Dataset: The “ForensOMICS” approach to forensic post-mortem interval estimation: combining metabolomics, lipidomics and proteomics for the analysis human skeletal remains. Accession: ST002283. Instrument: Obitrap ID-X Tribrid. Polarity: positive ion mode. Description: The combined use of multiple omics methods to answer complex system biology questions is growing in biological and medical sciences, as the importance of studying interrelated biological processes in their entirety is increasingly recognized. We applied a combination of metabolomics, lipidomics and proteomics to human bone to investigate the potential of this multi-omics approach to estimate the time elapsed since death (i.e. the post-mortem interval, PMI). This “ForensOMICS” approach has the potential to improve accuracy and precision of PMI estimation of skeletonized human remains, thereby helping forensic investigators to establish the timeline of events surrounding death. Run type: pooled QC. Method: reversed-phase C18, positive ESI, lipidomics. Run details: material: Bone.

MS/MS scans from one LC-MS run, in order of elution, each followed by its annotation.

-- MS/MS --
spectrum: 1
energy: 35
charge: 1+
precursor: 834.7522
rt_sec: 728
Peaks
[95.085]=161 [C7H11+]
[97.101]=65 [C7H13+]
[109.101]=107 [C8H13+]
[121.101]=72 [C9H13+]
[123.116]=57 [C9H15+]
[135.116]=70 [C10H15+]
[535.471]=1000 [C34H63O4+]
[537.486]=379 [C34H65O4+]
[547.470]=135 [C35H63O4+]
[549.486]=454 [C35H65O4+]
[561.486]=556 [C36H65O4+]
[563.502]=754 [C36H67O4+]
[575.502]=661 [C37H67O4+]
[577.517]=53 [C37H69O4+]
[589.517]=252 [C38H69O4+]
[603.533]=60 [C39H71O4+]
-> triacylglycerol; TG 49:2; C52H96O6; [M+NH4]+. Only the total of carbons and double bonds is known.

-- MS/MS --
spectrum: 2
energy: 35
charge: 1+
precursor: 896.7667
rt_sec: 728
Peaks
[95.085]=105 [C7H11+]
[109.101]=40 [C8H13+]
[201.163]=50 [C15H21+]
[227.179]=41 [C17H23+]
[239.236]=51 [C16H31O+]
[311.237]=98
[313.273]=85 [C19H37O3+]
[551.502]=1000 [C35H67O4+]
[599.501]=65 [C39H67O4+]
[623.502]=479 [C41H67O4+]
-> Likely formula C57H98O6 ([M+NH4]+, ion C57H102NO6+). Estimated probability 0.94.

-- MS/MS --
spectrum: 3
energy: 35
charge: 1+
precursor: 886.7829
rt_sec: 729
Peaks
[95.085]=120 [C7H11+]
[109.101]=67 [C8H13+]
[121.101]=46 [C9H13+]
[263.236]=51 [C18H31O+]
[587.502]=177 [C38H67O4+]
[589.518]=1000 [C38H69O4+]
[599.502]=469 [C39H67O4+]
[601.517]=154 [C39H69O4+]
[869.756]=75 [C56H101O6+]
-> Lipid: TG 53:4 (C56H100O6, [M+NH4]+). Only the total of carbons and double bonds is known.

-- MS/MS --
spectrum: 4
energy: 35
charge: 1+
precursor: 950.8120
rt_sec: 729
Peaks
[95.085]=285 [C7H11+]
[131.085]=133 [C10H11+]
[135.116]=131 [C10H15+]
[263.237]=194 [C18H31O+]
[315.267]=123 [C22H35O+]
[339.290]=182 [C24H37N+•]
[380.137]=133
[601.518]=948 [C39H69O4+]
[603.529]=144
[604.537]=619
[605.540]=534
[625.520]=147
[627.531]=225 [C41H71O4+]
[650.521]=209
[651.532]=1000 [C43H71O4+]
[653.549]=812 [C43H73O4+]
[834.935]=131
[933.792]=224
-> Best ion formula, uncertain: C61H108NO6+.

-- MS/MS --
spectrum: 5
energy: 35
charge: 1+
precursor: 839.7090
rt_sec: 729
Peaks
[95.085]=10 [C7H11+]
[97.101]=5 [C7H13+]
[109.101]=6 [C8H13+]
[121.101]=5 [C9H13+]
[535.472]=14 [C34H63O4+]
[537.484]=7
[549.486]=6 [C35H65O4+]
[557.454]=12
[561.487]=6 [C36H65O4+]
[563.502]=13 [C36H67O4+]
[571.468]=5
[575.502]=9 [C37H67O4+]
[583.468]=7 [C36H64NaO4+]
[585.485]=10
[589.515]=5
[597.484]=14 [C37H66NaO4+]
[839.707]=1000 [precursor]
-> Likely formula C52H96O6 ([M+Na]+, ion C52H96NaO6+). Likely class: Glycerolipids. Estimated probability 0.96.

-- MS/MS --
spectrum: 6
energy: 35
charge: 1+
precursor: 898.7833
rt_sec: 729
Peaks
[93.069]=68 [C7H9+]
[95.085]=167 [C7H11+]
[109.101]=84 [C8H13+]
[121.101]=86 [C9H13+]
[135.116]=57 [C10H15+]
[149.132]=55 [C11H17+]
[261.221]=60 [C18H29O+]
[263.236]=54 [C18H31O+]
[265.252]=49 [C18H33O+]
[339.289]=68 [C21H39O3+]
[549.487]=49 [C35H65O4+]
[575.503]=62 [C37H67O4+]
[597.487]=128 [C39H65O4+]
[599.502]=1000 [C39H67O4+]
[601.518]=999 [C39H69O4+]
[603.534]=407 [C39H71O4+]
[625.518]=87 [C41H69O4+]
[881.756]=88 [C57H101O6+]
-> [M+NH4]+ of TG 54:5, C57H100O6 (rule-based lipid annotation). Sum composition; the individual chains are not resolved.

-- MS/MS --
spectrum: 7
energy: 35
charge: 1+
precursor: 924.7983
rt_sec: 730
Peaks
[95.085]=204 [C7H11+]
[107.085]=86 [C8H11+]
[109.101]=99 [C8H13+]
[121.101]=117 [C9H13+]
[135.116]=88 [C10H15+]
[289.252]=70 [C20H33O+]
[315.267]=84 [C22H35O+]
[339.289]=75 [C21H39O3+]
[575.502]=374 [C37H67O4+]
[599.503]=121 [C39H67O4+]
[601.518]=613 [C39H69O4+]
[603.534]=122 [C39H71O4+]
[625.518]=1000 [C41H69O4+]
[627.533]=634 [C41H71O4+]
[629.549]=100 [C41H73O4+]
[651.533]=121 [C43H71O4+]
[653.549]=184 [C43H73O4+]
[907.773]=161 [C59H103O6+]
-> triacylglycerol; TG 56:6; C59H102O6; [M+NH4]+.

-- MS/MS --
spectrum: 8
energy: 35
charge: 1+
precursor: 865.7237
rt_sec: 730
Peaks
[93.070]=5 [C7H9+]
[95.085]=10 [C7H11+]
[109.101]=8 [C8H13+]
[121.101]=6 [C9H13+]
[123.116]=5 [C9H15+]
[133.085]=14
[135.116]=5 [C10H15+]
[561.487]=15 [C36H65O4+]
[563.500]=8
[575.501]=13 [C37H67O4+]
[583.469]=16
[585.482]=6 [C36H66NaO4+]
[589.519]=6 [C38H69O4+]
[597.484]=13
[601.514]=7 [C37H70NaO4+]
[611.500]=11
[623.499]=10 [C39H68NaO4+]
[865.723]=1000 [precursor]
-> Likely formula C54H98O6 ([M+Na]+, ion C54H98NaO6+). Likely class: Glycerolipids. Estimated probability 0.95.

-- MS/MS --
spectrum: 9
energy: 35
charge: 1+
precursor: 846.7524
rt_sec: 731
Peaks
[93.069]=92 [C7H9+]
[95.085]=226 [C7H11+]
[107.085]=75 [C8H11+]
[109.101]=128 [C8H13+]
[121.101]=150 [C9H13+]
[123.116]=87 [C9H15+]
[135.116]=115 [C10H15+]
[313.273]=139 [C19H37O3+]
[339.289]=118 [C21H39O3+]
[547.471]=885 [C35H63O4+]
[549.487]=992 [C35H65O4+]
[551.502]=281 [C35H67O4+]
[573.486]=1000 [C37H65O4+]
[575.502]=893 [C37H67O4+]
[577.518]=352 [C37H69O4+]
[601.517]=184 [C39H69O4+]
[603.533]=432 [C39H71O4+]
[605.550]=84 [C39H73O4+]
-> [M+NH4]+ of TG 50:3, C53H96O6 (rule-based lipid annotation). Only the total of carbons and double bonds is known.

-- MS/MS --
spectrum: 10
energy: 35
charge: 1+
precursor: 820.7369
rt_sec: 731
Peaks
[89.059]=164
[95.085]=223 [C7H11+]
[109.101]=162 [C8H13+]
[121.101]=186 [C9H13+]
[133.085]=169
[177.111]=124
[520.444]=110
[521.456]=480 [C33H61O4+]
[522.460]=774
[523.471]=212 [C33H63O4+]
[524.475]=327
[547.471]=505 [C35H63O4+]
[548.475]=1000
[549.488]=271 [C35H65O4+]
[550.490]=527
[576.506]=407
[577.518]=368 [C37H69O4+]
[578.521]=866
-> Level 3: TG 48:2 | C51H94O6 | [M+NH4]+. Only the total of carbons and double bonds is known.

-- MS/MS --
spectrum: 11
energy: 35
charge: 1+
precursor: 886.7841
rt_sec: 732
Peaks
[93.069]=51 [C7H9+]
[95.085]=148 [C7H11+]
[97.101]=50 [C7H13+]
[107.085]=50 [C8H11+]
[109.101]=85 [C8H13+]
[121.101]=81 [C9H13+]
[123.116]=50 [C9H15+]
[135.116]=64 [C10H15+]
[149.132]=41 [C11H17+]
[263.236]=60 [C18H31O+]
[587.502]=775 [C38H67O4+]
[589.518]=1000 [C38H69O4+]
[599.502]=213 [C39H67O4+]
[601.518]=663 [C39H69O4+]
[869.758]=73 [C56H101O6+]
-> Level 3: TG 53:4 | C56H100O6 | [M+NH4]+. Only the total of carbons and double bonds is known.

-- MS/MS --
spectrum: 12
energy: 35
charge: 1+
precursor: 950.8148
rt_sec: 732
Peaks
[95.085]=146 [C7H11+]
[105.070]=73 [C8H9+]
[107.085]=54 [C8H11+]
[109.101]=84 [C8H13+]
[119.085]=69 [C9H11+]
[121.101]=76 [C9H13+]
[131.085]=59 [C10H11+]
[133.101]=84 [C10H13+]
[135.116]=75 [C10H15+]
[203.179]=68 [C15H23+]
[297.257]=68 [C22H33+]
[315.268]=153 [C22H35O+]
[339.289]=93 [C21H39O3+]
[601.518]=1000 [C39H69O4+]
[603.533]=87 [C39H71O4+]
[651.534]=792 [C43H71O4+]
[653.549]=638 [C43H73O4+]
[933.788]=149 [C61H105O6+]
-> triacylglycerol; TG 58:7; C61H104O6; [M+NH4]+.

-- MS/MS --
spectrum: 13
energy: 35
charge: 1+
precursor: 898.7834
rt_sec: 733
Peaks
[93.069]=78 [C7H9+]
[95.085]=164 [C7H11+]
[107.085]=49 [C8H11+]
[109.101]=78 [C8H13+]
[121.101]=107 [C9H13+]
[135.116]=62 [C10H15+]
[337.273]=73 [C21H37O3+]
[339.289]=104 [C21H39O3+]
[549.487]=139 [C35H65O4+]
[575.502]=98 [C37H67O4+]
[577.517]=76 [C37H69O4+]
[597.486]=130 [C39H65O4+]
[599.502]=899 [C39H67O4+]
[601.518]=1000 [C39H69O4+]
[603.534]=445 [C39H71O4+]
[625.518]=177 [C41H69O4+]
[627.534]=73 [C41H71O4+]
[881.757]=119 [C57H101O6+]
-> Level 3: TG 54:5 | C57H100O6 | [M+NH4]+.

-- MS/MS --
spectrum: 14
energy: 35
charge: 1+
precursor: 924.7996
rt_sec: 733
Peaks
[95.085]=216 [C7H11+]
[105.070]=99 [C8H9+]
[109.101]=110 [C8H13+]
[119.085]=87 [C9H11+]
[121.101]=118 [C9H13+]
[133.101]=89 [C10H13+]
[135.116]=102 [C10H15+]
[203.179]=89 [C15H23+]
[297.257]=99 [C22H33+]
[315.268]=190 [C22H35O+]
[575.502]=1000 [C37H67O4+]
[577.518]=167 [C37H69O4+]
[601.518]=162 [C39H69O4+]
[625.518]=427 [C41H69O4+]
[627.534]=659 [C41H71O4+]
[651.534]=760 [C43H71O4+]
[653.549]=119 [C43H73O4+]
[907.772]=147 [C59H103O6+]
-> Lipid: TG 56:6 (C59H102O6, [M+NH4]+).

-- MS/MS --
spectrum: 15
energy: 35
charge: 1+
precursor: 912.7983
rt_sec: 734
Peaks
[95.085]=111 [C7H11+]
[109.101]=68 [C8H13+]
[135.116]=46 [C10H15+]
[263.236]=43 [C18H31O+]
[587.502]=91 [C38H67O4+]
[599.502]=520 [C39H67O4+]
[601.518]=154 [C39H69O4+]
[613.518]=177 [C40H69O4+]
[615.534]=1000 [C40H71O4+]
[627.534]=87 [C41H71O4+]
[895.774]=91 [C58H103O6+]
-> triacylglycerol; TG 55:5; C58H102O6; [M+NH4]+. Sum composition; the individual chains are not resolved.

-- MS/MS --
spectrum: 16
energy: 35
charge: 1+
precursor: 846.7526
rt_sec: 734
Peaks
[95.085]=182 [C7H11+]
[107.085]=71 [C8H11+]
[109.101]=103 [C8H13+]
[121.101]=126 [C9H13+]
[135.116]=101 [C10H15+]
[313.273]=95 [C19H37O3+]
[339.289]=72 [C21H39O3+]
[523.471]=71 [C33H63O4+]
[545.456]=77 [C35H61O4+]
[547.471]=915 [C35H63O4+]
[549.487]=1000 [C35H65O4+]
[551.503]=145 [C35H67O4+]
[573.486]=801 [C37H65O4+]
[575.502]=826 [C37H67O4+]
[577.518]=545 [C37H69O4+]
[601.517]=227 [C39H69O4+]
[603.534]=288 [C39H71O4+]
[605.549]=92 [C39H73O4+]
-> triacylglycerol; TG 50:3; C53H96O6; [M+NH4]+.

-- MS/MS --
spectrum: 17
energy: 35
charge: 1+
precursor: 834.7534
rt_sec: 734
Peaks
[95.085]=184 [C7H11+]
[97.101]=49 [C7H13+]
[109.101]=124 [C8H13+]
[121.101]=54 [C9H13+]
[123.116]=71 [C9H15+]
[135.116]=63 [C10H15+]
[263.236]=63 [C18H31O+]
[535.471]=613 [C34H63O4+]
[537.487]=817 [C34H65O4+]
[547.472]=137 [C35H63O4+]
[549.487]=290 [C35H65O4+]
[561.487]=1000 [C36H65O4+]
[563.502]=516 [C36H67O4+]
[575.502]=957 [C37H67O4+]
[577.518]=86 [C37H69O4+]
[589.518]=178 [C38H69O4+]
[603.535]=42 [C39H71O4+]
-> Level 3: TG 49:2 | C52H96O6 | [M+NH4]+. Sum composition; the individual chains are not resolved.

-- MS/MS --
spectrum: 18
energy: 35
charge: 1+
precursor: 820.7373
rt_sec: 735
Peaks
[89.059]=121
[95.085]=151 [C7H11+]
[109.101]=116 [C8H13+]
[121.101]=71 [C9H13+]
[133.085]=140
[313.274]=80 [C19H37O3+]
[481.403]=82
[482.405]=79
[519.440]=103 [C33H59O4+]
[521.456]=923 [C33H61O4+]
[523.471]=410 [C33H63O4+]
[547.471]=1000 [C35H63O4+]
[549.487]=657 [C35H65O4+]
[551.503]=206 [C35H67O4+]
[575.502]=488 [C37H67O4+]
[577.518]=609 [C37H69O4+]
[603.533]=138 [C39H71O4+]
[605.549]=69 [C39H73O4+]
-> triacylglycerol; TG 48:2; C51H94O6; [M+NH4]+. Only the total of carbons and double bonds is known.

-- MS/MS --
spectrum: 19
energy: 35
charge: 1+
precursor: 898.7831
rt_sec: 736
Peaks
[95.085]=279 [C7H11+]
[109.101]=142 [C8H13+]
[119.085]=130 [C9H11+]
[135.116]=160 [C10H15+]
[339.288]=125 [C21H39O3+]
[552.506]=174
[553.509]=131
[577.516]=370 [C37H69O4+]
[578.521]=801
[579.525]=1000
[599.500]=188 [C39H67O4+]
[600.506]=373
[601.513]=823
[602.522]=237
[603.528]=751
[626.520]=372
[627.524]=599
[883.768]=277
-> [M+NH4]+ of TG 54:5, C57H100O6 (rule-based lipid annotation). Only the total of carbons and double bonds is known.

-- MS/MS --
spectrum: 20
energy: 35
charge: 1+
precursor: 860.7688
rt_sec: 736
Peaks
[93.070]=45 [C7H9+]
[95.085]=189 [C7H11+]
[97.101]=60 [C7H13+]
[109.101]=101 [C8H13+]
[121.101]=69 [C9H13+]
[123.116]=55 [C9H15+]
[135.116]=59 [C10H15+]
[149.132]=43 [C11H17+]
[263.236]=67 [C18H31O+]
[265.252]=50 [C18H33O+]
[561.487]=858 [C36H65O4+]
[563.502]=1000 [C36H67O4+]
[573.487]=116 [C37H65O4+]
[575.502]=432 [C37H67O4+]
[587.503]=377 [C38H67O4+]
[589.518]=196 [C38H69O4+]
[601.518]=652 [C39H69O4+]
[603.534]=46 [C39H71O4+]
-> Level 3: TG 51:3 | C54H98O6 | [M+NH4]+.

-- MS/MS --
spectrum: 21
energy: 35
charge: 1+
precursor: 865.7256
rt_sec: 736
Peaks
[95.085]=12 [C7H11+]
[133.085]=12
[135.116]=7 [C10H15+]
[561.486]=10 [C36H65O4+]
[563.502]=18 [C36H67O4+]
[575.501]=8
[583.467]=11 [C36H64NaO4+]
[585.484]=13
[597.484]=7
[601.519]=7 [C39H69O4+]
[611.502]=5 [C40H67O4+]
[623.499]=16 [C39H68NaO4+]
[865.723]=1000 [precursor]
-> Likely formula C54H98O6 ([M+Na]+, ion C54H98NaO6+). Likely class: Glycerolipids. Estimated probability 0.93.

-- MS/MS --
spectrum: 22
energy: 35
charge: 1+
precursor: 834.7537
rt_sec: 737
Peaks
[93.069]=48 [C7H9+]
[95.085]=195 [C7H11+]
[109.101]=98 [C8H13+]
[121.101]=69 [C9H13+]
[123.116]=69 [C9H15+]
[135.116]=68 [C10H15+]
[263.236]=48 [C18H31O+]
[521.456]=51 [C33H61O4+]
[535.471]=461 [C34H63O4+]
[537.487]=803 [C34H65O4+]
[547.471]=149 [C35H63O4+]
[549.487]=326 [C35H65O4+]
[561.486]=1000 [C36H65O4+]
[563.502]=406 [C36H67O4+]
[575.502]=806 [C37H67O4+]
[577.517]=160 [C37H69O4+]
[589.518]=180 [C38H69O4+]
[591.534]=60 [C38H71O4+]
-> Lipid: TG 49:2 (C52H96O6, [M+NH4]+). Only the total of carbons and double bonds is known.

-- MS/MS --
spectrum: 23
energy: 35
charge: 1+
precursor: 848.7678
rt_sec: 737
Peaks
[95.085]=98 [C7H11+]
[97.101]=45 [C7H13+]
[109.101]=59 [C8H13+]
[121.101]=49 [C9H13+]
[265.252]=42 [C18H33O+]
[549.487]=1000 [C35H65O4+]
[551.500]=41 [C35H67O4+]
[563.502]=55 [C36H67O4+]
[575.502]=411 [C37H67O4+]
[577.518]=380 [C37H69O4+]
[603.534]=209 [C39H71O4+]
-> Lipid: TG 50:2 (C53H98O6, [M+NH4]+). Only the total of carbons and double bonds is known.

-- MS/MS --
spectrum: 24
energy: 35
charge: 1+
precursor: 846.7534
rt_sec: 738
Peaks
[93.069]=59 [C7H9+]
[95.085]=198 [C7H11+]
[97.101]=94 [C7H13+]
[109.101]=128 [C8H13+]
[121.101]=128 [C9H13+]
[123.116]=78 [C9H15+]
[135.116]=89 [C10H15+]
[263.236]=71 [C18H31O+]
[545.455]=80 [C35H61O4+]
[547.471]=977 [C35H63O4+]
[549.487]=851 [C35H65O4+]
[551.502]=96 [C35H67O4+]
[573.487]=751 [C37H65O4+]
[575.502]=1000 [C37H67O4+]
[577.518]=605 [C37H69O4+]
[601.518]=350 [C39H69O4+]
[603.533]=153 [C39H71O4+]
[605.549]=79 [C39H73O4+]
-> [M+NH4]+ of TG 50:3, C53H96O6 (rule-based lipid annotation).

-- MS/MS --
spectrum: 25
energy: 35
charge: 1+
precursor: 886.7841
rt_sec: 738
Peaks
[95.085]=132 [C7H11+]
[109.101]=82 [C8H13+]
[121.101]=73 [C9H13+]
[123.116]=50 [C9H15+]
[135.116]=55 [C10H15+]
[263.236]=71 [C18H31O+]
[587.502]=572 [C38H67O4+]
[589.518]=1000 [C38H69O4+]
[591.534]=83 [C38H71O4+]
[599.502]=368 [C39H67O4+]
[601.518]=478 [C39H69O4+]
[869.758]=62 [C56H101O6+]
-> Level 3: TG 53:4 | C56H100O6 | [M+NH4]+. Only the total of carbons and double bonds is known.

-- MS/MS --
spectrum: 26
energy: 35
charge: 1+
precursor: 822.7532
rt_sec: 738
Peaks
[95.085]=84 [C7H11+]
[109.101]=58 [C8H13+]
[523.471]=757 [C33H63O4+]
[549.487]=1000 [C35H65O4+]
[551.502]=233 [C35H67O4+]
[563.502]=131 [C36H67O4+]
[577.518]=583 [C37H69O4+]
-> [M+NH4]+ of TG 48:1, C51H96O6 (rule-based lipid annotation).

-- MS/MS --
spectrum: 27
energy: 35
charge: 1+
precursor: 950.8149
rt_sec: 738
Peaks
[95.085]=156 [C7H11+]
[105.069]=86 [C8H9+]
[107.085]=73 [C8H11+]
[109.101]=112 [C8H13+]
[119.085]=70 [C9H11+]
[121.101]=101 [C9H13+]
[131.085]=98 [C10H11+]
[135.116]=97 [C10H15+]
[265.252]=75 [C18H33O+]
[313.252]=138 [C22H33O+]
[339.289]=114 [C21H39O3+]
[601.518]=206 [C39H69O4+]
[603.533]=824 [C39H71O4+]
[629.549]=91 [C41H73O4+]
[649.518]=174 [C43H69O4+]
[651.534]=1000 [C43H71O4+]
[653.549]=277 [C43H73O4+]
[933.788]=117 [C61H105O6+]
-> [M+NH4]+ of TG 58:7, C61H104O6 (rule-based lipid annotation).

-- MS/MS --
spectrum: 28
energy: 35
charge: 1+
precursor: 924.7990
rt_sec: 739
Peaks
[95.085]=137 [C7H11+]
[105.070]=69 [C8H9+]
[109.101]=61 [C8H13+]
[119.085]=76 [C9H11+]
[121.101]=85 [C9H13+]
[131.085]=54 [C10H11+]
[133.101]=57 [C10H13+]
[135.116]=66 [C10H15+]
[203.179]=122 [C15H23+]
[265.252]=88 [C18H33O+]
[269.226]=81 [C20H29+]
[287.236]=111 [C20H31O+]
[313.252]=55 [C22H33O+]
[339.289]=250 [C21H39O3+]
[577.518]=250 [C37H69O4+]
[603.534]=1000 [C39H71O4+]
[625.518]=691 [C41H69O4+]
[651.534]=195 [C43H71O4+]
-> triacylglycerol; TG 56:6; C59H102O6; [M+NH4]+.

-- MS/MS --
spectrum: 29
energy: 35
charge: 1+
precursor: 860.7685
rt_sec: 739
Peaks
[93.069]=64 [C7H9+]
[95.085]=205 [C7H11+]
[109.101]=104 [C8H13+]
[121.101]=119 [C9H13+]
[123.116]=65 [C9H15+]
[135.116]=74 [C10H15+]
[339.289]=151 [C21H39O3+]
[547.471]=71 [C35H63O4+]
[561.487]=1000 [C36H65O4+]
[563.502]=961 [C36H67O4+]
[565.519]=84 [C36H69O4+]
[573.486]=160 [C37H65O4+]
[575.503]=600 [C37H67O4+]
[577.519]=95 [C37H69O4+]
[587.503]=483 [C38H67O4+]
[589.518]=341 [C38H69O4+]
[601.518]=548 [C39H69O4+]
[603.534]=320 [C39H71O4+]
-> Level 3: TG 51:3 | C54H98O6 | [M+NH4]+. Only the total of carbons and double bonds is known.
